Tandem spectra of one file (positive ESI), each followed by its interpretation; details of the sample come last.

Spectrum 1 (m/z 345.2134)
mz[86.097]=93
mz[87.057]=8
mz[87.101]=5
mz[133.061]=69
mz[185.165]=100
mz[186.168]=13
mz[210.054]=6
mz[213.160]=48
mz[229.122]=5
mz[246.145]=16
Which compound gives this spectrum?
Ion C15H29N4O5+, likely [M+H]+ of C15H28N4O5; structure open. Likely class: Polypeptides. Retention 33 s.
Ranked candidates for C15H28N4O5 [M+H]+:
Val-Leu-Asn, CC(C)CC(NC(=O)C(N)C(C)C)C(=O)NC(CC(N)=O)C(=O)O 0.21
Val-Ile-Asn, CCC(C)C(NC(=O)C(N)C(C)C)C(=O)NC(CC(N)=O)C(=O)O 0.08
not listed 0.71
Peaks:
86.097 C5H12N+
133.061 C4H9N2O3+
185.165 C10H21N2O+
213.160 C11H21N2O2+
246.145 C10H20N3O4+ loss of C5H9NO

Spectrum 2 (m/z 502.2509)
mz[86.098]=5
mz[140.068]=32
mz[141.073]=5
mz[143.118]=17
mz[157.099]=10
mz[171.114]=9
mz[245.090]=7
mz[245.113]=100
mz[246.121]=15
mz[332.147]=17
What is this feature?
Ion C21H36N5O9+, likely [M+H]+ of C21H35N5O9; structure open. Likely class: Polypeptides. Retention 84 s.
Peaks:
143.118 C7H15N2O+
245.113 C10H17N2O5+
246.121 C8H16N5O4+
332.147 C13H22N3O7+

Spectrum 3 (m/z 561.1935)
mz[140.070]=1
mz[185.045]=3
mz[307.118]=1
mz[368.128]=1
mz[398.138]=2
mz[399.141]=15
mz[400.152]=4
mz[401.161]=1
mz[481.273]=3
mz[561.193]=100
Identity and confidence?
Ion C26H34NaO12+, likely [M+Na]+ of C26H34O12; structure open. Retention 126 s.
Peaks:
185.045 C8H9O5+
307.118 C16H19O6+
399.141 C20H24NaO7+
400.152 C22H24O7+•
401.161 C22H25O7+
561.193 C26H34NaO12+ precursor

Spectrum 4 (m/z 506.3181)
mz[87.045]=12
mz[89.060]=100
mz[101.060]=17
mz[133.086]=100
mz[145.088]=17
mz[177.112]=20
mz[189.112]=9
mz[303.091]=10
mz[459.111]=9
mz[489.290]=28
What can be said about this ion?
Ion C21H48NO12+, likely [M+NH4]+ of C21H44O12; structure open. Retention 130 s.
Ranked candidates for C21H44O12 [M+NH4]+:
OCCOCCOCCOCCOCCOCC(O)COCCOCCOCCOCCO (in silico) 0.06
OCCOCCOCCOCCOCCOCCOCC(O)COCCOCCOCCO (in silico) 0.06
not listed 0.88
Peaks:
87.045 C4H7O2+
89.060 C4H9O2+
101.060 C5H9O2+
133.086 C6H13O3+
177.112 C8H17O4+
189.112 C9H17O4+
489.290 C21H45O12+ loss of NH3

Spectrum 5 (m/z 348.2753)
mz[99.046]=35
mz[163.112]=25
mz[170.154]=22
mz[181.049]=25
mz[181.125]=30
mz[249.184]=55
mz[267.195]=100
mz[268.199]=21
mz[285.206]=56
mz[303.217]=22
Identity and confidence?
Ion formula C18H38NO5+; adduct and structure open. Retention 173 s.
Peaks:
163.112 C11H15O+
170.154 C10H20NO+
249.184 C16H25O2+ loss of C2H13NO3
267.195 C16H27O3+ loss of C2H11NO2
285.206 C16H29O4+ loss of C2H9NO
303.217 C16H31O5+ loss of C2H7N

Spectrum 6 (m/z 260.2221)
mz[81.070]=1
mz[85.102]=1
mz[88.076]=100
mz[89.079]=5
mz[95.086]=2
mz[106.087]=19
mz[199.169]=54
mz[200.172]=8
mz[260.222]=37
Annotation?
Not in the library, but it fragments like Lauryl diethanolamide (CCCCCCCCCCCC(=O)N(CCO)CCO) offset by -28.0313 = -C2H4. Likely C14H29NO3, observed as [M+H]+. Probably C2H4 fewer (chain two carbons shorter); the site is not known. Treat the relationship as a lead only. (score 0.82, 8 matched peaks). Retention 240 s.
Peaks:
81.070 C6H9+
85.102 C6H13+
88.076 C4H10NO+
95.086 C7H11+
106.087 C4H12NO2+
199.169 C12H23O2+ loss of C2H7NO
260.222 C14H30NO3+ precursor

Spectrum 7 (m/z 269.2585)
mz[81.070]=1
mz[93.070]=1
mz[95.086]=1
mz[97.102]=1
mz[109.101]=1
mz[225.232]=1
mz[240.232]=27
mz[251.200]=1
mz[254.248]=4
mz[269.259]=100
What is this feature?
Best ion formula, uncertain: C16H33N2O+. Retention 262 s.
Peaks:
95.086 C7H11+
109.101 C8H13+
240.232 C15H30NO+ loss of CH3N
269.259 C16H33N2O+ precursor

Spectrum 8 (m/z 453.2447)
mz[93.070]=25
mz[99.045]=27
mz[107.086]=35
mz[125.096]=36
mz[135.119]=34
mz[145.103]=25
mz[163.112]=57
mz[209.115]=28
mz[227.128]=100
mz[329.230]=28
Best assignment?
Ion formula C22H38NaO8+; adduct and structure open. Another ion of the same compound would help confirm this. Retention 264 s.
Peaks:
93.070 C7H9+
99.045 C5H7O2+
107.086 C8H11+
125.096 C8H13O+
163.112 C11H15O+
209.115 C10H18NaO3+
227.128 C12H19O4+
329.230 C16H34NaO5+

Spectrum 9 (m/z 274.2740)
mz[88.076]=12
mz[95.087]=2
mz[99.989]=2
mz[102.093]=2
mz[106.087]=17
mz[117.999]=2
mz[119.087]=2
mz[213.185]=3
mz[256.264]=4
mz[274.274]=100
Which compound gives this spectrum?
Ion formula C16H36NO2+; adduct and structure open. Likely class: Fatty Acyls. Retention 272 s.
Peaks:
256.264 C16H34NO+ loss of H2O
274.274 C16H36NO2+ precursor

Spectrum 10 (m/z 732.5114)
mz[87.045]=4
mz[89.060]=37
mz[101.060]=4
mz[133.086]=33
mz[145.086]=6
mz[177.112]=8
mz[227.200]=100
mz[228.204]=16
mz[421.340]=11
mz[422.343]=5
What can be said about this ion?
Ion C35H74NO14+, likely [M+NH4]+ of C35H70O14; structure open. Retention 313 s.
Ranked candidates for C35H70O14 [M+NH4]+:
CCCCCCCCCCCC(=O)OCCOCCOCCOCCOCCOCCOCCOCCOCCOCCOCC(O)CO (in silico) 0.06
CCCCCCCCCCCC(=O)OCCOCCOCCOCCOCCOCCOCC(O)COCCOCCOCCOCCO (in silico) 0.05
CCCCCCCCCCCC(=O)OCCOCC(O)COCCOCCOCCOCCOCCOCCOCCOCCOCCO (in silico) 0.04
not listed 0.85
Peaks:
87.045 C4H7O2+
89.060 C4H9O2+
133.086 C6H13O3+
145.086 C7H13O3+
177.112 C8H17O4+
227.200 C14H27O2+

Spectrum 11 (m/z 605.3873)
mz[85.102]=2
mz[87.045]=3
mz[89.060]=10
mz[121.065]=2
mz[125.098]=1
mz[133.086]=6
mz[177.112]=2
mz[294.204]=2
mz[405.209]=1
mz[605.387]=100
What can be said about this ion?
Ion C29H58NaO11+, likely [M+Na]+ of C29H58O11; structure open. Another ion of the same compound would help confirm this. Retention 314 s.
Peaks:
85.102 C6H13+
87.045 C4H7O2+
89.060 C4H9O2+
121.065 C8H9O+
133.086 C6H13O3+
177.112 C8H17O4+
405.209 C17H34NaO9+
605.387 C29H58NaO11+ precursor

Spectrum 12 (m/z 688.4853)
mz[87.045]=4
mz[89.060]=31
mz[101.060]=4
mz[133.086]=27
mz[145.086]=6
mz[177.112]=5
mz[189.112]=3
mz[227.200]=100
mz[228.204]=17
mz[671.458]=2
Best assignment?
Ion C33H70NO13+, likely [M+NH4]+ of C33H66O13; structure open. Retention 315 s.
Ranked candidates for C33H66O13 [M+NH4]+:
CCCCCCCCCCCC(=O)OCCOCCOCCOCCOCCOCC(O)COCCOCCOCCOCCO (in silico) 0.09
CCCCCCCCCCCC(=O)OCCOCCOCCOCCOCCOCCOCCOCCOCCOCC(O)CO (in silico) 0.05
not listed 0.86
Peaks:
89.060 C4H9O2+
101.060 C5H9O2+
133.086 C6H13O3+
145.086 C7H13O3+
177.112 C8H17O4+
227.200 C14H27O2+

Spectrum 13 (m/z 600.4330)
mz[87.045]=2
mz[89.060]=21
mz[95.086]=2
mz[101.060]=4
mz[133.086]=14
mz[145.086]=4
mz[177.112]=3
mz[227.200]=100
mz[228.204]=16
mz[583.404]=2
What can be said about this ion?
Ion C29H62NO11+, likely [M+NH4]+ of C29H58O11; structure open. Retention 316 s.
Ranked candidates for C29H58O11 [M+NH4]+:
CCCCCCCCCCCC(=O)OCCOCCOCCOCCOCC(O)COCCOCCOCCO (in silico) 0.05
CCCCCCCCCCCC(=O)OCCOCC(O)COCCOCCOCCOCCOCCOCCO (in silico) 0.04
CCCCCCCCCCCC(=O)OCCOCCOCCOCCOCCOCCOCCOCC(O)CO (in silico) 0.03
CCCCCCCCCCCC(=O)OCCOCCOCCOCC(O)COCCOCCOCCOCCO (in silico) 0.03
not listed 0.85
Peaks:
89.060 C4H9O2+
101.060 C5H9O2+
133.086 C6H13O3+
227.200 C14H27O2+

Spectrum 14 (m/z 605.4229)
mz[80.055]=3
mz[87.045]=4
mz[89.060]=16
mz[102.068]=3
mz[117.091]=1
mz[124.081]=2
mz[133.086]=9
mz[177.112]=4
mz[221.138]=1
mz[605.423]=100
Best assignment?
Ion C30H62NaO10+, likely [M+Na]+ of C30H62O10; structure open. Another ion of the same compound would help confirm this. Retention 331 s.
Peaks:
87.045 C4H7O2+
89.060 C4H9O2+
117.091 C6H13O2+
133.086 C6H13O3+
177.112 C8H17O4+
221.138 C10H21O5+
605.423 C30H62NaO10+ precursor

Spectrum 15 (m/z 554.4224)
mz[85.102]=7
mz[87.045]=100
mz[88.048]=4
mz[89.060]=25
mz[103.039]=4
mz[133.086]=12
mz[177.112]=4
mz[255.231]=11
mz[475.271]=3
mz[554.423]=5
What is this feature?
Ion C28H60NO9+, likely [M+NH4]+ of C28H56O9; structure open. Retention 343 s.
Ranked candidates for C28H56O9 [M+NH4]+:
CCCCCCCCCCCCOCCOCCOCCOCCOCCOCCOCCOC(C)=O 0.51
not listed 0.49
Peaks:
85.102 C6H13+
87.045 C4H7O2+
89.060 C4H9O2+
103.039 C4H7O3+
133.086 C6H13O3+
255.231 C16H31O2+
554.423 C28H60NO9+ precursor

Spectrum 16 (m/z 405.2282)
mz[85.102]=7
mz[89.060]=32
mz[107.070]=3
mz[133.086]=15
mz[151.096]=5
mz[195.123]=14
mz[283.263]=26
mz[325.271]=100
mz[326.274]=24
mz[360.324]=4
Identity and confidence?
Ion C18H38NaO6S+, likely [M+Na]+ of C18H38O6S; structure open. Likely class: Organic sulfuric acids and derivatives. Retention 352 s.
Ranked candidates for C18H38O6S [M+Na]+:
2-(2-tetradecoxyethoxy)ethyl hydrogen sulfate, CCCCCCCCCCCCCCOCCOCCOS(=O)(=O)O 0.18
CCCCCCCCCCCCCCCOCC(O)COS(=O)(=O)O (in silico) 0.04
not listed 0.78
Peaks:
85.102 C6H13+
89.060 C4H9O2+
133.086 C6H13O3+
151.096 C6H15O4+
195.123 C8H19O5+
325.271 C18H38NaO3+ loss of SO3

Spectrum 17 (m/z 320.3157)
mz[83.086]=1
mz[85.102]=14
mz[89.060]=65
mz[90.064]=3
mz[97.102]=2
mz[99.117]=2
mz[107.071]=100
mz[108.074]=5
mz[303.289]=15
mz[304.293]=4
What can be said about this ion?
Ion C18H42NO3+, likely [M+NH4]+ of C18H38O3; structure open. Retention 354 s.
Ranked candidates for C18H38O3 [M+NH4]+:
2-(2-tetradecoxyethoxy)ethanol, CCCCCCCCCCCCCCOCCOCCO 0.25
CC(C)CCCCCCCCCCCOCCOCCO (in silico) 0.04
not listed 0.71
Peaks:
85.102 C6H13+
107.071 C4H11O3+
303.289 C18H39O3+ loss of NH3

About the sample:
Listed for the study as a whole: Homo sapiens, environmental samples
Acquired on: Orbitrap (Q-Exactive)
Preparation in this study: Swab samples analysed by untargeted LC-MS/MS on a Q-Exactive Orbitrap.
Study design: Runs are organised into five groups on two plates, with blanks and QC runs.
Sample: material: swab
MassIVE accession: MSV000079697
